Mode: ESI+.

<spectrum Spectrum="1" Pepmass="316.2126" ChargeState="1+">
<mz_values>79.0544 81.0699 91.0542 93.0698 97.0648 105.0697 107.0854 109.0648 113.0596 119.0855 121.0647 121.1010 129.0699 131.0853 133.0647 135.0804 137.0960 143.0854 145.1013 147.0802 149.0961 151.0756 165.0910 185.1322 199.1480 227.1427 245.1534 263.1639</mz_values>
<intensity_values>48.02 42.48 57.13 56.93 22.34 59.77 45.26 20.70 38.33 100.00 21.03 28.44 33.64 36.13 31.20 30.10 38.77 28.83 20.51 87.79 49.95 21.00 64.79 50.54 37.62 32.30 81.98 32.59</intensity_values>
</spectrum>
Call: Peaks explained: 245.1534 C16H21O2+, 165.0910 C10H13O2+, 147.0802 C10H11O+, 119.0855 C9H11+, 105.0697 C8H9+, 91.0542 C7H7+. Likely formula C16H26O5 ([M+NH4]+, ion C16H30NO5+). RT 185 s.

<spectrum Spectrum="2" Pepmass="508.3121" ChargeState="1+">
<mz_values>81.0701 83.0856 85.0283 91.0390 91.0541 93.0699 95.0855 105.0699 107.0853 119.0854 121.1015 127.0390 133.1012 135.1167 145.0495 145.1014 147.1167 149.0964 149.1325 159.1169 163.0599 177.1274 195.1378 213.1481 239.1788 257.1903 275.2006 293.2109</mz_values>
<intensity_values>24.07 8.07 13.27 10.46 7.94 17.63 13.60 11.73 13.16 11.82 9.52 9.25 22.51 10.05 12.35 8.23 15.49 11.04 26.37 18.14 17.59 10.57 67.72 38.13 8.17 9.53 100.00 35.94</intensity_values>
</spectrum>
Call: Peaks explained: 275.2006 C18H27O2+, 213.1481 C12H21O3+, 195.1378 C12H19O2+, 149.1325 C11H17+. Likely formula C24H42O10 ([M+NH4]+, ion C24H46NO10+). Class: Fatty Acyls. RT 194 s.

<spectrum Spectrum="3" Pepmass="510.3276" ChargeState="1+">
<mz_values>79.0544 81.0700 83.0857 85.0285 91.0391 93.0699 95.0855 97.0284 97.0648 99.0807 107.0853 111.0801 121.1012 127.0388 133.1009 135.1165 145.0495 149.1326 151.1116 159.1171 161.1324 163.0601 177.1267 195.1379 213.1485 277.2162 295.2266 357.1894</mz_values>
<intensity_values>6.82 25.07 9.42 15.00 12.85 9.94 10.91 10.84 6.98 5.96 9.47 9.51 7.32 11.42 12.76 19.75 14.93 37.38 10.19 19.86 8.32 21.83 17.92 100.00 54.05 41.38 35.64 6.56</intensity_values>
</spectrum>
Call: Peaks explained: 277.2162 C18H29O2+, 213.1485 C12H21O3+, 195.1379 C12H19O2+, 163.0601 C6H11O5+, 149.1326 C11H17+, 81.0700 C6H9+. Likely formula C24H44O10 ([M+NH4]+, ion C24H48NO10+). RT 201 s.

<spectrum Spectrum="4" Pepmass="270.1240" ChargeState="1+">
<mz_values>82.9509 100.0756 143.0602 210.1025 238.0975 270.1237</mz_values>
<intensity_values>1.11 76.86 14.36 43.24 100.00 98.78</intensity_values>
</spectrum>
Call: Fragment formulas: 238.0975 C14H12N3O+, 210.1025 C13H12N3+, 143.0602 C9H7N2+, 100.0756 C5H10NO+. Likely formula C15H15N3O2 ([M+H]+, ion C15H16N3O2+). RT 222 s.

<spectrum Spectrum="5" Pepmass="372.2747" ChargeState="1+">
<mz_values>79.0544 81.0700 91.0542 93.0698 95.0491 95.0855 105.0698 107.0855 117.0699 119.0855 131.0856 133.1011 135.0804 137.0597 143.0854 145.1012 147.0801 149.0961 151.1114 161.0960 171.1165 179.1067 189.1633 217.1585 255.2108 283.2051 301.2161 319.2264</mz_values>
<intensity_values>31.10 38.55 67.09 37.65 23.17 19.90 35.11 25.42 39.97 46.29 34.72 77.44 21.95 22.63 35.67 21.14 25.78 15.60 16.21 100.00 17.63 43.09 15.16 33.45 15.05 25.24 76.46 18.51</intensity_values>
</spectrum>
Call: Fragments: 301.2161 C20H29O2+, 161.0960 C11H13O+, 133.1011 C10H13+. Likely formula C20H34O5 ([M+NH4]+, ion C20H38NO5+). Class: Fatty Acyls. RT 235 s.
Ranked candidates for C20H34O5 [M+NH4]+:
  13,14-dihydro-15-keto-PGF2alpha (LMFA03010027), CCCCCC(=O)CCC1C(O)CC(O)C1CC=CCCCC(=O)O: 0.35
  something else: 0.65

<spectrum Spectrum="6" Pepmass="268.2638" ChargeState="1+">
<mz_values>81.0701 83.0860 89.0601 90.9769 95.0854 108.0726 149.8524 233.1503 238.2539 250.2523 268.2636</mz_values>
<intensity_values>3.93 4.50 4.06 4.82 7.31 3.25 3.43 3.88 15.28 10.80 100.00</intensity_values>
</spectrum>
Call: Fragments: 250.2523 C17H32N+, 238.2539 C16H32N+. The ion is C17H34NO+. RT 263 s.

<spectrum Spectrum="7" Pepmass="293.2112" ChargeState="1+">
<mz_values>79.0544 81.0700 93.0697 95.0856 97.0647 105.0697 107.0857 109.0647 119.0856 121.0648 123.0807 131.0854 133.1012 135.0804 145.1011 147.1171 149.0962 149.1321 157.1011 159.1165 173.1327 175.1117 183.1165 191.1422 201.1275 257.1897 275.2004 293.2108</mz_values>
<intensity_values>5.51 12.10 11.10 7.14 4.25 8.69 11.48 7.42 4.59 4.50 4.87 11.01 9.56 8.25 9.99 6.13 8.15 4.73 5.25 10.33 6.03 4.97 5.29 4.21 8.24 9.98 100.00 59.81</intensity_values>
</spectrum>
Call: Neutral losses: H2O (water) to 275.2004. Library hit: 8-[3-oxo-2-[(E)-pent-2-enyl]cyclopenten-1-yl]octanoic acid; C18H28O3; [M+H]+; CCC=CCC1=C(CCCCCCCC(=O)O)CCC1=O. RT 271 s.

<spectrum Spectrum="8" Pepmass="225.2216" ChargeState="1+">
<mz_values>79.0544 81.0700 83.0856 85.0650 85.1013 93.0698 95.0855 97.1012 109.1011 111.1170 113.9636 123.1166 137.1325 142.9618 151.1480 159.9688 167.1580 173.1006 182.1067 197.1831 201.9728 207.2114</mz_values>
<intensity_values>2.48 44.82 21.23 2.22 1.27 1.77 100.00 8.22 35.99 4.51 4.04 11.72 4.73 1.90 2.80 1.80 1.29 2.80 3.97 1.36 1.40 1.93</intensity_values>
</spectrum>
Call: Assigned ions: 109.1011 C8H13+, 95.0855 C7H11+, 81.0700 C6H9+. The ion is C15H29O+. RT 286 s.

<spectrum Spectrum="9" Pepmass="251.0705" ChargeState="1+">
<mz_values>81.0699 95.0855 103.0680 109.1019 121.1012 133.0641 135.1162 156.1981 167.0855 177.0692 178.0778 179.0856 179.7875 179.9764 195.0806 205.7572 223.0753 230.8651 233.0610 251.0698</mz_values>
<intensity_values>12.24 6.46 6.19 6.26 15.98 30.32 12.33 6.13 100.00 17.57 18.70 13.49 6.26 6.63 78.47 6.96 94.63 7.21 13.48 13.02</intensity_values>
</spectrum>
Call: Fragment formulas: 223.0753 C15H11O2+, 195.0806 C14H11O+, 177.0692 C14H9+, 167.0855 C13H11+. Likely formula C16H10O3 ([M+H]+, ion C16H11O3+). RT 299 s.
Ranked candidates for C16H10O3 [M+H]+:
  2-oxo-3-phenylchromene-4-carbaldehyde, O=Cc1c(-c2ccccc2)c(=O)oc2ccccc12: 0.08
  2,3-Diphenylmaleic anhydride, O=C1OC(=O)C(c2ccccc2)=C1c1ccccc1: 0.07
  O=Cc1ccccc1-c1cc2ccccc2oc1=O (in silico): 0.07
  something else: 0.78

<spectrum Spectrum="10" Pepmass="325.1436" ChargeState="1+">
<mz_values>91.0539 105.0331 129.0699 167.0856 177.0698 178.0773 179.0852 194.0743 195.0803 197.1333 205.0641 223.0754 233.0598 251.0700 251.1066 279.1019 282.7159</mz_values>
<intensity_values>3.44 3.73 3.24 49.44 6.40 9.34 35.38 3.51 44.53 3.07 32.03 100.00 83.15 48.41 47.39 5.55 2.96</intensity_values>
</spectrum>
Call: Assigned ions: 223.0754 C15H11O2+, 167.0856 C13H11+. The ion is C20H21O4+. RT 304 s.

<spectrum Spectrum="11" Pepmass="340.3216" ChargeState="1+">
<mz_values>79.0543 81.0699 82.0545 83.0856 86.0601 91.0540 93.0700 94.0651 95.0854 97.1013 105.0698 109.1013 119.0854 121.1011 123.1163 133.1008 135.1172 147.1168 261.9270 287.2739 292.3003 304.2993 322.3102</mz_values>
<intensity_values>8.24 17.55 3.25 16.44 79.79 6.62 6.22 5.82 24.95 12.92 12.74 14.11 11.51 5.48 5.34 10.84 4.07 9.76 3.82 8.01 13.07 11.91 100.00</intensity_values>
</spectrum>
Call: Fragments: 322.3102 C21H40NO+, 86.0601 C4H8NO+. Likely formula C21H41NO2 ([M+H]+, ion C21H42NO2+). RT 305 s.

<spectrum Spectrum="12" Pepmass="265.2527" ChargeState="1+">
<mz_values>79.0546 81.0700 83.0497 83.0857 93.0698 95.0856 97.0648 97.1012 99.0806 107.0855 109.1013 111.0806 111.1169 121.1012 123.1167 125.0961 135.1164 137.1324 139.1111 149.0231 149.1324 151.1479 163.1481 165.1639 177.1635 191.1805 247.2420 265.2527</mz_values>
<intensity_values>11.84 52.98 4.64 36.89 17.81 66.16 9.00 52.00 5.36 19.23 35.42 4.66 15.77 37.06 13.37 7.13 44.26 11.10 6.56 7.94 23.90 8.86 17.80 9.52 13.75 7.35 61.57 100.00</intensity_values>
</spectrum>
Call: Assigned ions: 247.2420 C18H31+, 135.1164 C10H15+, 121.1012 C9H13+, 97.1012 C7H13+, 95.0856 C7H11+, 81.0700 C6H9+. [M+H-H2O]+ of FA 18:1, C18H34O2; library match, given at the level the spectrum supports. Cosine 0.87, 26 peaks. RT 341 s.

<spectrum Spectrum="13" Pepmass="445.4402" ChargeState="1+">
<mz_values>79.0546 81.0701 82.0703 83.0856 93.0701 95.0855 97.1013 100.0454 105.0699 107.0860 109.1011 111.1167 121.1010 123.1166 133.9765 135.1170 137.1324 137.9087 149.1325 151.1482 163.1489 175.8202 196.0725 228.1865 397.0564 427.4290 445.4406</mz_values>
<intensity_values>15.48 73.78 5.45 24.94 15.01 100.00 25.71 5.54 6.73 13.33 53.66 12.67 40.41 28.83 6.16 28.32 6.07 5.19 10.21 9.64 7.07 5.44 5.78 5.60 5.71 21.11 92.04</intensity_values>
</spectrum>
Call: Fragment formulas: 121.1010 C9H13+, 109.1011 C8H13+, 95.0855 C7H11+, 81.0701 C6H9+. Tentative composition C31H57O+. RT 351 s.

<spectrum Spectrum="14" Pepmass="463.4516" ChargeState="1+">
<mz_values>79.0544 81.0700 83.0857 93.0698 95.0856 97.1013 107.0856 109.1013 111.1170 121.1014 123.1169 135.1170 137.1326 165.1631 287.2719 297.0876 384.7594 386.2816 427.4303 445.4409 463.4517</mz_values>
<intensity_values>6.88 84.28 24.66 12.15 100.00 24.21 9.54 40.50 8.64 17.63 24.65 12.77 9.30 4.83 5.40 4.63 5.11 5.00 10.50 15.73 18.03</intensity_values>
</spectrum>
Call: Main product ions: 95.0856 C7H11+, 81.0700 C6H9+. The ion is C31H59O2+. RT 351 s.

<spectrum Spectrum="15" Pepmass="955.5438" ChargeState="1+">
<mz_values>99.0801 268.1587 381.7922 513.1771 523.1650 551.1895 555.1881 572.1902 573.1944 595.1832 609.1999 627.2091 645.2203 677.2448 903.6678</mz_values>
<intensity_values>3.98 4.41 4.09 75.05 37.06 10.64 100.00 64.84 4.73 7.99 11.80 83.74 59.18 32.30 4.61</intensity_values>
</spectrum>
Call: Unknown. RT 560 s.

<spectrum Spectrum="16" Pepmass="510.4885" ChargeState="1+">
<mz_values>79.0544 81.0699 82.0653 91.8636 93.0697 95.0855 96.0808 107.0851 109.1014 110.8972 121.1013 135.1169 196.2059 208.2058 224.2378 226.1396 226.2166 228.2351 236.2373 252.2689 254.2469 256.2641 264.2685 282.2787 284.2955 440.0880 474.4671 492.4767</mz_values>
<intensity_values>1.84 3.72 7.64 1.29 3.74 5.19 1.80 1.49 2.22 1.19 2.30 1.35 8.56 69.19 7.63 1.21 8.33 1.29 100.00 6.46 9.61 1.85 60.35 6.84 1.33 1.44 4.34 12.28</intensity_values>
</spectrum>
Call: Fragment formulas: 492.4767 C32H62NO2+, 264.2685 C18H34N+, 254.2469 C16H32NO+, 236.2373 C16H30N+, 208.2058 C14H26N+, 196.2059 C13H26N+. Cer 32:1;O2, C32H63NO3, [M+H]+; ceramide by its class-specific fragments. RT 641 s.

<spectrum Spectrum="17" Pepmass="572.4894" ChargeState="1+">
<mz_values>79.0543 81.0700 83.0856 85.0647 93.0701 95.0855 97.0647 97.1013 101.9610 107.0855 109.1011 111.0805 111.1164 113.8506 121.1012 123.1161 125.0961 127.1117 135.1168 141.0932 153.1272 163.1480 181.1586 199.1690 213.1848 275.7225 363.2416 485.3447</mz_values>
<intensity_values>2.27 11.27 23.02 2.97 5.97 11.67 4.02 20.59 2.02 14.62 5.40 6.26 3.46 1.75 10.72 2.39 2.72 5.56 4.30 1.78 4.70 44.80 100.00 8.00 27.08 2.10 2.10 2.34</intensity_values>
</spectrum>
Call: Main product ions: 181.1586 C12H21O+, 163.1480 C12H19+. Tentative composition C33H66NO6+. RT 691 s.

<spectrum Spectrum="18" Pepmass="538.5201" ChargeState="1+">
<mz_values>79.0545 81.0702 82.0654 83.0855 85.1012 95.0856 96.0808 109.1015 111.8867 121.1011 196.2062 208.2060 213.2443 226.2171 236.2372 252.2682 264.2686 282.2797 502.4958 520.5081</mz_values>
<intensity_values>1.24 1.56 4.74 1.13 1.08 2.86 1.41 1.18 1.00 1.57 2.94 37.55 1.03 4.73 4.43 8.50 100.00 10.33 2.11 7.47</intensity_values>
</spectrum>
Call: [M+H]+ of Cer 34:1;O2, C34H67NO3 (rule-based lipid annotation). Sum composition; the individual chains are not resolved. RT 696 s.

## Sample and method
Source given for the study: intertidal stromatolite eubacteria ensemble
MS platform: Q Exactive
Preparation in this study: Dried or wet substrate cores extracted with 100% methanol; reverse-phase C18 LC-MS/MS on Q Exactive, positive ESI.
Study design: Stromatolite substrate cores from an intertidal barrage pool were sampled in triplicate at flagged sites over two days, with a few samples from a second site. The study profiles metabolites by depth in the core and by pool region, paired with water DOM samples.
Method: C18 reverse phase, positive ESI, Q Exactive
Material: stromatolite substrate core
Time: day 2
Core depth: middle
Extract: methanol (100%)
Setting: Inflow of pool
Dataset: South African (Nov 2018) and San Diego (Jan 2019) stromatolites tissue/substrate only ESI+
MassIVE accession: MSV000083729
